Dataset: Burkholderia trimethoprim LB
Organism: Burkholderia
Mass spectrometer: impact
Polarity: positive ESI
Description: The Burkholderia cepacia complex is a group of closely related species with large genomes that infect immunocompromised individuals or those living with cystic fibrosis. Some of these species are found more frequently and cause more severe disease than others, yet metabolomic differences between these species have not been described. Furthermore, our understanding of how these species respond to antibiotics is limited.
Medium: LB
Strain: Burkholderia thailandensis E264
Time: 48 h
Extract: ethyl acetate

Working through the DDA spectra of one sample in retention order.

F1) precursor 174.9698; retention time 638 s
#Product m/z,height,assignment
74.0143,104,
75.0219,496,
110.9984,241,C6H4Cl+ (loss of CHClO)
112.9964,42,
138.9945,90,C7H4ClO+ (loss of HCl)
174.9703,999,C7H5Cl2O+ (precursor)
Annotation: Ion C7H5Cl2O+, likely [M+H]+ of C7H4Cl2O; structure open. Class: Tropones. Confidence 0.98.
Candidates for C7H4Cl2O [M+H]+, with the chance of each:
- 2,7-dichlorocyclohepta-2,4,6-trien-1-one, O=c1c(Cl)ccccc1Cl, p=46%
- 2-chlorobenzoyl chloride, O=C(Cl)c1ccccc1Cl, p=4%
- 2,6-dichlorobenzaldehyde, O=Cc1c(Cl)cccc1Cl, p=4%
- something else, p=46%

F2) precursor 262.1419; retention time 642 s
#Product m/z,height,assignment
92.0484,100,C6H6N+
120.0433,999,C7H6NO+
121.0466,77,
125.0950,347,C8H13O+
126.0984,27,
Annotation: The ion is C15H20NO3+. Class: Benzene and substituted derivatives. Confidence 1.00.

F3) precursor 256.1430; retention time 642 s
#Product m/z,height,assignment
97.0750,140,C5H9N2+
132.0800,61,C9H10N+
143.0719,122,C10H9N+•
144.0797,201,C10H10N+
156.0793,159,C11H10N+
173.0830,253,C11H11NO+•
184.0742,87,C12H10NO+ (loss of C3H8N2)
186.0907,63,C12H12NO+ (loss of C3H6N2)
196.0857,149,C12H10N3+ (loss of C3H8O)
198.0924,89,
200.1170,521,C12H14N3+ (loss of C3H4O)
201.1204,85,
212.1424,50,
256.1434,999,C15H18N3O+ (precursor)
Annotation: Formula only (level 4): C15H17N3O, [M+H]+.

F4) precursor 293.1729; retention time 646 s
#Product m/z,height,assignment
71.0118,66,C3H3O2+
79.0535,22,
81.0689,36,
83.0119,335,C4H3O2+
93.0693,26,
95.0846,28,
97.0275,43,C5H5O2+
97.0641,54,C6H9O+
107.0844,22,
121.0639,27,
125.0223,999,C6H5O3+
125.0587,54,C7H9O2+
126.0259,61,
139.0385,21,
149.0589,38,
151.1473,56,C11H19+
153.0171,257,C7H5O4+
195.0643,53,C10H11O4+ (loss of C7H14)
275.1631,62,C17H23O3+ (loss of H2O)
293.1735,358,C17H25O4+ (precursor)
Annotation: The ion is C17H25O4+. Confidence 0.99.

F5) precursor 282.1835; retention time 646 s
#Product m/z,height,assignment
158.0594,45,C10H8NO+
159.0669,61,C10H9NO+•
172.0743,42,C11H10NO+
173.0818,97,C11H11NO+•
183.0666,77,C12H9NO+•
184.0748,446,C12H10NO+ (loss of C7H14)
185.0776,73,
196.0745,150,C13H10NO+ (loss of C6H14)
197.0815,79,C13H11NO+•
198.0900,193,C13H12NO+ (loss of C6H12)
199.0958,42,
210.0906,32,C14H12NO+ (loss of C5H12)
211.0970,74,C14H13NO+•
212.1037,38,
282.1846,999,C19H24NO+ (precursor)
Annotation: Formula only (level 4): ion C19H24NO+; adduct uncertain.

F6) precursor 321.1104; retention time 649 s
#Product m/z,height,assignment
187.0741,31,
207.0800,161,C15H11O+
215.0838,29,
218.0716,84,
235.0749,144,C16H11O2+ (loss of C4H6O2)
245.0602,54,
246.0668,156,C17H10O2+•
247.0712,37,
258.0672,999,C18H10O2+•
259.0702,188,
260.0762,30,
263.0704,131,
271.0764,30,
273.0540,123,
274.0622,654,
275.0660,124,
278.0925,155,C18H14O3+•
279.0960,34,
289.0856,974,C19H13O3+ (loss of CH4O)
290.0896,211,
291.0645,27,
293.1175,218,
294.1213,36,
306.0882,92,
307.0913,24,
319.1873,58,
321.1117,164,C20H17O4+ (precursor)
Annotation: Ion C20H17O4+, likely [M+H]+ of C20H16O4; structure open. Confidence 0.96.
Candidates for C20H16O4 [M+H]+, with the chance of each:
- Betulinan A, COC1=C(c2ccccc2)C(=O)C(OC)=C(c2ccccc2)C1=O, p=13%
- COC12OC1(OC)C1OC1c1c2c2ccccc2c2ccccc12, p=4%
- something else, p=83%

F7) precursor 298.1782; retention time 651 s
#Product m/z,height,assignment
120.0434,14,
130.0642,80,C9H8N+
132.0432,30,C8H6NO+
135.0433,15,
144.0794,48,C10H10N+
146.0589,20,C9H8NO+
154.0638,20,
158.0586,37,C10H8NO+
159.0670,20,
160.0740,14,C10H10NO+
168.0798,16,
172.0752,61,C11H10NO+
173.0824,66,C11H11NO+•
174.0541,70,C10H8NO2+
174.0893,21,
176.0695,20,C10H10NO2+
182.0590,55,C12H8NO+
183.0667,104,C12H9NO+•
184.0746,265,C12H10NO+
185.0795,30,
186.0906,29,C12H12NO+
196.0746,260,C13H10NO+
197.0813,83,
198.0545,35,C12H8NO2+
198.0899,108,C13H12NO+
199.0961,22,
200.0694,90,C12H10NO2+ (loss of C7H14)
209.0816,21,
210.0905,215,C14H12NO+ (loss of C5H12O)
211.0940,37,
212.1058,114,C14H14NO+ (loss of C5H10O)
224.1060,21,C15H14NO+ (loss of C4H10O)
226.1220,24,C15H16NO+ (loss of C4H8O)
228.1733,17,
280.1673,23,C19H22NO+ (loss of H2O)
298.1791,999,C19H24NO2+ (precursor)
Annotation: Level 3: related to the [M+H]+ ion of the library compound, CCCCCCC=CCc1c(C)c(O)c2ccccc2[n+]1[O-], with -H2 (-2.0157 Da). Formula C19H23NO2, [M+H]+. The formula is firmer than the structure.

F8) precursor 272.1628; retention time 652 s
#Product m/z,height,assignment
118.0646,26,C8H8N+
130.0643,42,C9H8N+
132.0794,16,C9H10N+
144.0798,88,C10H10N+
146.0589,16,C9H8NO+
158.0588,24,C10H8NO+
159.0669,107,C10H9NO+•
160.0731,41,
172.0747,143,C11H10NO+
173.0819,192,C11H11NO+•
174.0880,49,
176.0691,25,C10H10NO2+ (loss of C7H12)
184.0747,89,C12H10NO+ (loss of C5H12O)
185.0795,15,
186.0904,46,C12H12NO+ (loss of C5H10O)
189.0764,19,
197.0831,22,C13H11NO+•
198.0904,115,C13H12NO+ (loss of C4H10O)
199.0957,31,
202.0839,16,
212.1051,58,C14H14NO+ (loss of C3H8O)
213.1100,14,
226.1215,22,C15H16NO+ (loss of C2H6O)
270.1843,194,
272.1635,999,C17H22NO2+ (precursor)
Annotation: Level 4: C17H21NO2 | [M+H]+.

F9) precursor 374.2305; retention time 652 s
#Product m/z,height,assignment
172.0733,46,
176.0699,97,C10H10NO2+
177.0769,94,C10H11NO2+•
186.0901,56,C12H12NO+
188.0694,95,C11H10NO2+
189.0769,82,C11H11NO2+•
198.0901,77,C13H12NO+
202.0846,70,C12H12NO2+
206.0797,68,C11H12NO3+
207.0870,59,C11H13NO3+•
214.0843,44,C13H12NO2+
302.2129,71,
344.2212,109,C21H30NO3+ (loss of CH2O)
356.2185,78,C22H30NO3+ (loss of H2O)
374.2316,999,C22H32NO4+ (precursor)
Annotation: The ion is C22H32NO4+. Confidence 0.97.

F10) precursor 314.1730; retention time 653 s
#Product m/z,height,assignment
130.0642,22,
144.0800,37,
158.0594,26,
160.0748,29,
172.0749,77,C11H10NO+
173.0825,113,C11H11NO+•
174.0894,45,C11H12NO+
176.0699,49,C10H10NO2+
184.0750,40,C12H10NO+
186.0903,32,
189.0773,20,
198.0905,88,C13H12NO+
199.0962,24,
202.0855,29,
212.1062,40,
226.1223,22,
272.1638,999,C17H22NO2+ (loss of C2H2O)
273.1672,184,
314.1743,429,C19H24NO3+ (precursor)
Annotation: The ion is C19H24NO3+. Class: Quinolines and derivatives. Confidence 1.00.

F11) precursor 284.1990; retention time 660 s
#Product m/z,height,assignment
118.0640,9,
130.0639,14,
144.0795,73,C10H10N+
145.0856,19,
159.0664,9,
172.0743,38,C11H10NO+
173.0826,436,C11H11NO+•
174.0864,97,
184.0743,101,C12H10NO+
185.0790,17,
186.0899,87,C12H12NO+ (loss of C7H14)
187.0964,34,
198.0899,84,C13H12NO+ (loss of C6H14)
199.0960,28,
200.1054,35,C13H14NO+ (loss of C6H12)
212.1056,30,C14H14NO+ (loss of C5H12)
213.1119,11,
214.1208,11,
284.2004,999,C19H26NO+ (precursor)
Annotation: The ion is C19H26NO+. Class: Quinolines and derivatives. Confidence 1.00.

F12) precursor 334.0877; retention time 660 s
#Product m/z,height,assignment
172.0751,40,C11H10NO+
190.0474,28,
272.1630,32,
273.1706,36,
299.1875,37,
302.0620,32,C19H12NOS+ (loss of CH4O)
318.0576,676,C19H12NO2S+ (loss of CH4)
319.0640,548,C19H13NO2S+•
320.0683,112,
334.0887,999,C20H16NO2S+ (precursor)
Annotation: Ion C20H16NO2S+, likely [M+H]+ of C20H15NO2S; structure open. Confidence 0.96.

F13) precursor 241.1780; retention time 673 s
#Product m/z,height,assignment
69.0330,25,
79.0535,54,C6H7+
81.0692,36,
93.0691,29,
97.0640,293,C6H9O+
99.0430,34,
107.0849,25,
113.0588,163,C6H9O2+
125.0587,999,C7H9O2+
126.0622,65,
163.1478,31,
205.1577,23,
223.1684,195,C14H23O2+ (loss of H2O)
224.1725,24,
Annotation: The ion is C14H25O3+. Confidence 1.00.

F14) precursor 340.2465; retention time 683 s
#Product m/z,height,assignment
79.0531,35,
81.0693,23,
95.0842,23,
97.0638,205,C6H9O+
99.0433,44,C5H7O2+
107.0850,36,
111.0428,22,
113.0586,128,C6H9O2+
125.0586,999,C7H9O2+
126.0626,77,
163.1470,27,
167.1431,24,
187.0989,28,
223.1683,571,C14H23O2+
224.1719,107,
Annotation: The ion is C19H34NO4+. Confidence 0.99.

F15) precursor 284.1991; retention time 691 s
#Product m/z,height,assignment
130.0642,11,
144.0800,59,C10H10N+
145.0861,15,
172.0750,29,C11H10NO+
173.0827,452,C11H11NO+•
174.0870,77,
184.0748,78,C12H10NO+
185.0793,13,
186.0905,72,C12H12NO+ (loss of C7H14)
187.0972,26,
198.0905,62,C13H12NO+ (loss of C6H14)
199.0969,21,
200.1059,26,C13H14NO+ (loss of C6H12)
212.1063,24,C14H14NO+ (loss of C5H12)
213.1124,10,
284.2003,999,C19H26NO+ (precursor)
Annotation: The ion is C19H26NO+. Class: Quinolines and derivatives. Confidence 1.00.

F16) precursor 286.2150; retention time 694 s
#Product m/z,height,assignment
130.0642,8,
144.0797,35,C10H10N+
145.0860,11,
160.0745,6,
172.0745,8,
173.0825,282,C11H11NO+•
174.0866,58,
184.0745,9,
186.0903,86,C12H12NO+
187.0966,31,
198.0901,7,
200.1059,16,C13H14NO+ (loss of C6H14)
284.1995,124,
286.2164,999,C19H28NO+ (precursor)
Annotation: The ion is C19H28NO+. Class: Quinolines and derivatives. Confidence 1.00.

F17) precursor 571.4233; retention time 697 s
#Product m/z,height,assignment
284.1996,115,C19H26NO+
285.2030,39,
286.2153,999,C19H28NO+
287.2190,199,
Annotation: The ion is C38H55N2O2+. Confidence 1.00.

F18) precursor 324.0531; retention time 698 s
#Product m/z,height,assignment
106.0649,57,C7H8N+
117.0556,72,
132.0795,371,C9H10N+
150.0900,642,C9H12NO+
151.0945,51,
174.9699,999,C7H5Cl2O+
175.9749,80,
176.9667,428,
268.0269,40,C13H12Cl2NO+ (loss of C3H4O)
270.0236,38,
284.2006,134,
286.1781,35,
Annotation: Ion C16H16Cl2NO2+, likely [M+H]+ of C16H15Cl2NO2; structure open. Confidence 0.96.
